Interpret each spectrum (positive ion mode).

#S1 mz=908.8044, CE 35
{"peakList": [[561.523, 100, "C37H69O3+"], [611.539, 48, "C41H71O3+"], [649.517, 18], [587.539, 9, "C39H71O3+"], [637.557, 9], [95.085, 7, "C7H11+"], [686.375, 6], [201.163, 6, "C15H21+"], [185.063, 5], [197.103, 5], [233.259, 5], [133.086, 5], [131.085, 4, "C10H11+"], [131.946, 4]]}
Ion C59H106NO5+, likely [M+NH4]+ of C59H102O5; structure open. Class: Glycerolipids. (p = 0.94). tR 12.6 min.

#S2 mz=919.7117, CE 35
{"peakList": [[919.713, 100, "C57H100KO6+ precursor"], [851.707, 40, "C55H95O6+ (loss of C2H5K)"], [618.085, 4], [568.041, 3], [839.155, 3], [217.899, 3], [255.101, 3, "C16H15O3+"], [181.215, 3], [119.957, 2], [104.977, 2], [101.887, 2]]}
Tentative composition C57H100KO6+. tR 12.1 min.

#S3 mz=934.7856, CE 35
{"peakList": [[589.517, 100, "C38H69O4+"], [497.398, 27, "C33H53O3+"], [876.708, 21, "C56H94NO6+ (loss of C4H10)"], [733.282, 18], [675.748, 17], [567.687, 16], [373.278, 16], [162.155, 14], [185.914, 14], [258.932, 13], [129.855, 11], [95.085, 9, "C7H11+"]]}
Composition C60H104NO6+; not identified further. (p = 0.96). tR 11.8 min.

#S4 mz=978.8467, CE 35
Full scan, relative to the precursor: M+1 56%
{"peakList": [[679.566, 100, "C45H75O4+"], [893.752, 67], [629.549, 61, "C41H73O4+"], [603.532, 53, "C39H71O4+"], [842.727, 36], [681.584, 36], [651.533, 34, "C43H71O4+"], [961.817, 29, "C63H109O6+ (loss of NH3)"], [653.548, 23, "C43H73O4+"], [529.961, 20], [964.725, 20], [438.927, 19], [667.602, 19, "C45H79O3+"], [500.827, 19], [578.072, 18], [277.345, 18], [121.101, 18, "C9H13+"], [116.107, 18]]}
Composition C63H112NO6+; not identified further. Class: Glycerolipids. (p = 1.00). tR 12.7 min.

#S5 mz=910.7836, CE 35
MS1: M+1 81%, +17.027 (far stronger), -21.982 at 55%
{"peakList": [[589.518, 100, "C38H69O4+"], [611.502, 44, "C40H67O4+"], [563.503, 27, "C36H67O4+"], [625.518, 26, "C41H69O4+"], [203.179, 17, "C15H23+"], [95.085, 14, "C7H11+"], [651.533, 14, "C43H71O4+"], [577.518, 13, "C37H69O4+"], [287.236, 12, "C20H31O+"], [339.289, 12, "C21H39O3+"], [269.226, 12, "C20H29+"], [109.101, 12, "C8H13+"], [637.516, 12, "C42H69O4+"], [121.101, 11, "C9H13+"], [119.085, 11, "C9H11+"], [133.101, 10], [852.714, 9], [93.070, 9, "C7H9+"]]}
[M+NH4]+ of TG 55:6, C58H100O6 (rule-based lipid annotation). tR 12.1 min.

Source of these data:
Organism: Homo sapiens
Acquired on: Obitrap ID-X Tribrid
This injection: decomposition stage: Fresh; clinical group: deceased body donor; method: reversed-phase C18, positive ESI, lipidomics; time: 2-10 days (fresh, pre-placement); material: tibial bone
Title: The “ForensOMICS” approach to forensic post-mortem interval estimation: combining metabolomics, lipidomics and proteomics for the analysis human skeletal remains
